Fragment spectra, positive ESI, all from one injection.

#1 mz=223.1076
72.0816 <65> <C4H10N+ (C7H5NO3 lost)>
84.0814 <85> <C5H10N+ (C6H5NO3 lost)>
86.0971 <89> <C5H12N+ (C6H3NO3 lost)>
114.0919 <131> <C6H12NO+ (C5H3NO2 lost)>
163.0865 <183> <C9H11N2O+ (C2H4O2 lost)>
177.1021 <49> <C10H13N2O+ (CH2O2 lost)>
189.1026 <84>
205.0971 <999> <C11H13N2O2+ (H2O lost)>
206.1164 <39>
223.1076 <679> <precursor>
ID: C11H15N2O3+; most likely C11H14N2O3 as [M+H]+. No structure assigned. It comes off at 3.6 min.

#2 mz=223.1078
84.0813 <999> <C5H10N+ (C6H5NO3 lost)>
86.0967 <205> <C5H12N+ (C6H3NO3 lost)>
120.0809 <188> <C8H10N+ (C3H5NO3 lost)>
123.0916 <129> <C7H11N2+ (C4H4O3 lost)>
137.0792 <142>
140.0341 <540> <C6H6NO3+ (C5H9N lost)>
166.0860 <133> <C9H12NO2+ (C2H3NO lost)>
191.1176 <143>
205.0972 <905> <C11H13N2O2+ (H2O lost)>
223.1096 <667> <precursor>
ID: C11H15N2O3+; most likely C11H14N2O3 as [M+H]+. No structure assigned. It comes off at 4.9 min.

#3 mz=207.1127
84.0813 <51> <C5H10N+ (C6H5NO2 lost)>
86.0969 <86> <C5H12N+ (C6H3NO2 lost)>
107.0492 <56> <C7H7O+ (C4H8N2O lost)>
109.0288 <68> <C6H5O2+ (C5H10N2 lost)>
123.0917 <41> <C7H11N2+ (C4H4O2 lost)>
147.0913 <41> <C9H11N2+ (C2H4O2 lost)>
148.1122 <233> <C10H14N+ (CHNO2 lost)>
179.0647 <68>
189.1023 <347> <C11H13N2O+ (H2O lost)>
207.1127 <999> <precursor>
ID: The ion is C11H15N2O2+. It comes off at 4.9 min.
Ranked candidates for C11H14N2O2 [M+H]+: 4-oxo-N-(pyridin-3-ylmethyl)pentanamide, CC(=O)CCC(=O)NCc1cccnc1 (10%); something else (90%)

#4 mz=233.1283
70.0658 <999> <C4H8N+ (C9H9NO2 lost)>
86.0970 <46> <C5H12N+ (C8H5NO2 lost)>
121.0652 <42> <C8H9O+ (C5H8N2O lost)>
122.0605 <52>
135.0919 <34>
136.0758 <482> <C8H10NO+ (C5H7NO lost)>
147.0442 <34> <C9H7O2+ (C4H10N2 lost)>
164.0700 <95>
188.1071 <297> <C12H14NO+ (CH3NO lost)>
233.1279 <273> <precursor>
ID: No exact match. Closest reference: tyrosyl-proline, NC(Cc1ccc(O)cc1)C(=O)N1CCCC1C(=O)O ([M+H]+ 279.1339), shifted by -46.0055 (-CH2O2). That gives C13H16N2O2 ([M+H]+). Treat the relationship as a lead only. It comes off at 5.2 min.

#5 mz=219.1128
72.0814 <349> <C4H10N+ (C8H5NO2 lost)>
84.0811 <107> <C5H10N+ (C7H5NO2 lost)>
86.0970 <215>
92.0315 <116>
132.0442 <144> <C8H6NO+ (C4H9NO lost)>
150.0551 <202> <C8H8NO2+ (C4H7N lost)>
159.0554 <239> <C9H7N2O+ (C3H8O lost)>
173.1079 <211> <C11H13N2+ (CH2O2 lost)>
187.0865 <374> <C11H11N2O+ (CH4O lost)>
219.1125 <999> <precursor>
ID: The ion is C12H15N2O2+. It comes off at 5.3 min.

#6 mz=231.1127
62.0608 <74> <C2H8NO+ (C11H7NO lost)>
70.0657 <26> <C4H8N+ (C9H7NO2 lost)>
72.0815 <17> <C4H10N+ (C9H5NO2 lost)>
83.0609 <363> <C4H7N2+ (C9H8O2 lost)>
84.9601 <17>
86.0970 <44>
103.0544 <59> <C8H7+ (C5H8N2O2 lost)>
107.0494 <64> <C7H7O+ (C6H8N2O lost)>
131.0494 <109> <C9H7O+ (C4H8N2O lost)>
231.1128 <999> <precursor>
ID: The ion is C13H15N2O2+. It comes off at 6.0 min.

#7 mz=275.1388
72.0815 <76> <C4H10N+>
84.0815 <123> <C5H10N+ (C10H9NO3 lost)>
86.0972 <197> <C5H12N+ (C10H7NO3 lost)>
187.0641 <77>
197.1077 <215> <C13H13N2+ (C2H6O3 lost)>
201.1031 <76> <C12H13N2O+ (C3H6O2 lost)>
225.1024 <176> <C14H13N2O+ (CH6O2 lost)>
243.1128 <999> <C14H15N2O2+ (CH4O lost)>
257.1277 <78>
275.1387 <234> <precursor>
ID: The ion is C15H19N2O3+. It comes off at 6.1 min.

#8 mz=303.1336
72.0814 <57> <C4H10N+>
84.0813 <72> <C5H10N+>
86.0968 <91> <C5H12N+>
100.0763 <93> <C5H10NO+>
131.0493 <103> <C9H7O+ (C7H12N2O3 lost)>
137.0712 <138> <C7H9N2O+ (C9H10O3 lost)>
241.0430 <208>
243.1127 <421> <C14H15N2O2+ (C2H4O2 lost)>
285.1231 <999> <C16H17N2O3+ (H2O lost)>
303.1346 <840> <precursor>
ID: The ion is C16H19N2O4+. It comes off at 6.3 min.

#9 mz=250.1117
69.0705 <132> <C5H9+ (C6H7N5S lost)>
182.0495 <999> <C6H8N5S+ (C5H8 lost)>
194.0495 <325> <C7H8N5S+ (C4H8 lost)>
250.1123 <335> <precursor>
ID: C11H16N5S+; most likely C11H15N5S as [M+H]+. No structure assigned. It comes off at 7.2 min.
Ranked candidates for C11H15N5S [M+H]+: N-(3-methylbut-2-enyl)-2-methylsulfanyl-7H-purin-6-amine, CSc1nc(NCC=C(C)C)c2[nH]cnc2n1 (37%); something else (63%)

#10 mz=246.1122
70.0658 <43> <C4H8N+ (C10H8O3 lost)>
81.0705 <143> <C6H9+ (C8H7NO3 lost)>
109.0652 <135> <C7H9O+ (C7H7NO2 lost)>
120.0446 <999> <C7H6NO+ (C7H10O2 lost)>
121.0287 <48> <C7H5O2+ (C7H11NO lost)>
121.0844 <32>
228.1137 <79>
246.1085 <65>
ID: The ion is C14H16NO3+. It comes off at 7.4 min.

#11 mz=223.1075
84.0814 <42> <C5H10N+ (C6H5NO3 lost)>
86.0968 <85> <C5H12N+ (C6H3NO3 lost)>
119.8733 <35>
129.9598 <28>
129.9907 <30>
163.0861 <175> <C9H11N2O+ (C2H4O2 lost)>
164.1074 <31> <C10H14NO+ (CHNO2 lost)>
177.1028 <75> <C10H13N2O+ (CH2O2 lost)>
205.0970 <108> <C11H13N2O2+ (H2O lost)>
223.1077 <999> <precursor>
ID: The ion is C11H15N2O3+. It comes off at 7.8 min.

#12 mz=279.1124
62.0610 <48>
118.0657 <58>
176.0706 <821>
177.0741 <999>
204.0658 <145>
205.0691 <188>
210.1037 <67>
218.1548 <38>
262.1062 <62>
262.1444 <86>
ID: Unassigned. It comes off at 9.1 min.

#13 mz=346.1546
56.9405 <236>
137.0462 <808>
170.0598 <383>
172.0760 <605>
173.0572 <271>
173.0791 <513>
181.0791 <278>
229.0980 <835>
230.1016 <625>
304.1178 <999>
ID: No annotation. It comes off at 9.5 min.

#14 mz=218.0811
55.0188 <124> <C3H3O+ (C9H9NO2 lost)>
100.0398 <518> <C4H6NO2+ (C8H6O lost)>
107.0495 <145> <C7H7O+ (C5H5NO2 lost)>
119.0493 <999> <C8H7O+ (C4H5NO2 lost)>
136.0758 <485> <C8H10NO+ (C4H2O2 lost)>
172.0756 <235> <C11H10NO+ (CH2O2 lost)>
173.0591 <135>
190.0863 <292> <C11H12NO2+ (CO lost)>
200.0708 <635> <C12H10NO2+ (H2O lost)>
218.0814 <544> <precursor>
ID: The ion is C12H12NO3+. It comes off at 10.0 min.

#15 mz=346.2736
62.0607 <999> <C2H8NO+>
67.0549 <86> <C5H7+>
81.0704 <85> <C6H9+>
93.0704 <95> <C7H9+>
119.0855 <83> <C9H11+>
131.0859 <78> <C10H11+>
201.1643 <107> <C15H21+ (C7H15NO2 lost)>
267.2104 <113> <C20H27+ (C2H9NO2 lost)>
285.2210 <139> <C20H29O+ (C2H7NO lost)>
346.2747 <122> <precursor>
ID: NAE 20:5, C22H35NO2, [M+H]+; N-acylethanolamine by its class-specific fragments. It comes off at 16.8 min.

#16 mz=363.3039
157.1010 <167> <C12H13+>
195.1166 <100> <C15H15+ (C12H24 lost)>
197.1322 <49> <C15H17+ (C12H22 lost)>
209.1324 <147> <C16H17+ (C11H22 lost)>
211.1486 <98> <C16H19+ (C11H20 lost)>
223.1488 <133> <C17H19+ (C10H20 lost)>
237.1636 <52> <C18H21+ (C9H18 lost)>
250.1713 <54> <C19H22+•>
251.1797 <79> <C19H23+ (C8H16 lost)>
363.3041 <999> <precursor>
ID: The ion is C27H39+. It comes off at 21.0 min.

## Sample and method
Organism or sample type: Caenorhabditis elegans
Mass spectrometer: Q Exactive HF
Material: spent medium (exo-metabolome)
Method: MS2 acquisition: inc1
Genotype: wild type (N2)
Project: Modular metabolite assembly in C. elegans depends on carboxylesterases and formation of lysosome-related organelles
